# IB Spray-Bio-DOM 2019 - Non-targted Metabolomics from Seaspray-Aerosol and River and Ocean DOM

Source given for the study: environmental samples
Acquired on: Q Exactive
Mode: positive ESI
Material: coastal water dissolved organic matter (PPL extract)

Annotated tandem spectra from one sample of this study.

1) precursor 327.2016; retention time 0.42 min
89.060 100 C4H9O2+ (*CCOCCO)
133.086 56
327.201 11 precursor
177.113 10 C8H17O4+ (*CCOCCOCCOCCO)
107.070 4
239.149 4
Assignment: heptaethylene glycol, OCCOCCOCCOCCOCCOCCOCCO; C14H30O8, [M+H]+. No standard was run.
Ranked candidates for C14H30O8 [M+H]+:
- heptaethylene glycol, OCCOCCOCCOCCOCCOCCOCCO, p=97%
- other, p=3%

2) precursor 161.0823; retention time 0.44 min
161.083 100 precursor
120.056 94 C6H6N3+
93.045 52 C5H5N2+
121.064 24 C6H7N3+•
96.045 22
119.061 20 C7H7N2+
95.060 19 C5H7N2+
134.071 17 C7H8N3+
105.070 12
79.029 11 C4H3N2+
Assignment: The ion is C8H9N4+.

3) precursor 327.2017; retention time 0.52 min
89.060 100 C4H9O2+
133.086 56
177.112 11 C8H17O4+
327.202 9 precursor
107.070 3
Assignment: The ion is C14H31O8+.

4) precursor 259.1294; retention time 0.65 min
259.129 100 precursor
244.106 25 C10H16N2O5+•
184.084 14 C8H12N2O3+•
213.087 8 C9H13N2O4+
223.108 5 C11H15N2O3+
212.079 3 C9H12N2O4+•
185.092 3 C8H13N2O3+
151.087 1 C8H11N2O+
170.081 1 C8H12NO3+
211.108 1 C10H15N2O3+
Assignment: Likely formula C11H18N2O5 ([M+H]+, ion C11H19N2O5+).
Ranked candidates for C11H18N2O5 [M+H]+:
- aplysiapalythine C, CN=C1CC(O)(CO)CC(NCC(=O)O)=C1OC, p=29%
- COC1=C(NC=C(O)CO)CC(O)(CO)CC1=N (in silico), p=6%
- other, p=65%

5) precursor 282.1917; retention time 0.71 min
282.192 100 precursor
88.076 30 C4H10NO+
132.102 26 C6H14NO2+
176.129 11 C8H18NO3+
236.129 7
220.154 6 C10H22NO4+
114.091 5 C6H12NO+
178.087 5
194.118 4 C11H16NO2+
224.092 3
Assignment: Likely formula C12H27NO6 ([M+H]+, ion C12H28NO6+).

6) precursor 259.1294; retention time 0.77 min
259.129 100 precursor
244.106 24 C10H16N2O5+•
184.084 13 C8H12N2O3+•
213.087 7 C9H13N2O4+
223.108 5 C11H15N2O3+
193.040 3
212.079 3 C9H12N2O4+•
185.092 3 C8H13N2O3+
192.965 2
170.081 1 C8H12NO3+
Assignment: Likely formula C11H18N2O5 ([M+H]+, ion C11H19N2O5+).
Ranked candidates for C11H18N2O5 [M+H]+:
- aplysiapalythine C, CN=C1CC(O)(CO)CC(NCC(=O)O)=C1OC, p=29%
- COC1=C(NC=C(O)CO)CC(O)(CO)CC1=N (in silico), p=6%
- other, p=65%

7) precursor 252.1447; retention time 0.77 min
104.107 100 C5H14NO+
252.144 82 precursor
132.102 18 C6H14NO2+
Assignment: Ion formula probably C10H22NO6+.

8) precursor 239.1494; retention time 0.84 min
89.060 100 C4H9O2+
173.042 65
133.086 41
171.045 18
145.047 15
191.052 15
163.057 9
239.150 8 precursor
143.050 5
177.113 4
Assignment: Likely formula C10H22O6 ([M+H]+, ion C10H23O6+).
Ranked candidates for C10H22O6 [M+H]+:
- pentaethylene glycol, OCCOCCOCCOCCOCCO, p=40%
- other, p=60%

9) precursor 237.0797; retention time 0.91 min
119.034 100 C4H7O4+
101.024 80 C4H5O3+
175.060 77 C7H11O5+
87.008 24 C3H3O3+
159.066 23 C7H11O4+
237.079 20 precursor
75.044 6 C3H7O2+
147.065 4 C6H11O4+
146.060 4
115.039 4
Assignment: Level 4: C9H16O5S | [M+H]+.

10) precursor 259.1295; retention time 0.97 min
259.129 100 precursor
244.106 23 C10H16N2O5+•
184.085 12 C8H12N2O3+•
213.087 7 C9H13N2O4+
223.108 5 C11H15N2O3+
185.092 3 C8H13N2O3+
212.079 3 C9H12N2O4+•
170.081 1 C8H12NO3+
241.118 1 C11H17N2O4+
211.108 1 C10H15N2O3+
Assignment: The ion is C11H19N2O5+.

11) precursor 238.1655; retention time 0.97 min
88.076 100 C4H10NO+
238.167 90 precursor
178.086 28
119.034 26 C4H7O4+
101.024 21 C4H5O3+
176.064 21
120.037 17
102.027 15
220.084 10
160.069 10
Assignment: Likely formula C10H23NO5 ([M+H]+, ion C10H24NO5+).

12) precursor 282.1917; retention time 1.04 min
282.192 100 precursor
132.102 66 C6H14NO2+
176.128 43 C8H18NO3+
86.097 25 C5H12N+
88.076 22 C4H10NO+
114.092 11 C6H12NO+
220.154 7 C10H22NO4+
236.128 4
264.085 3
136.062 3
Assignment: The ion is C12H28NO6+.
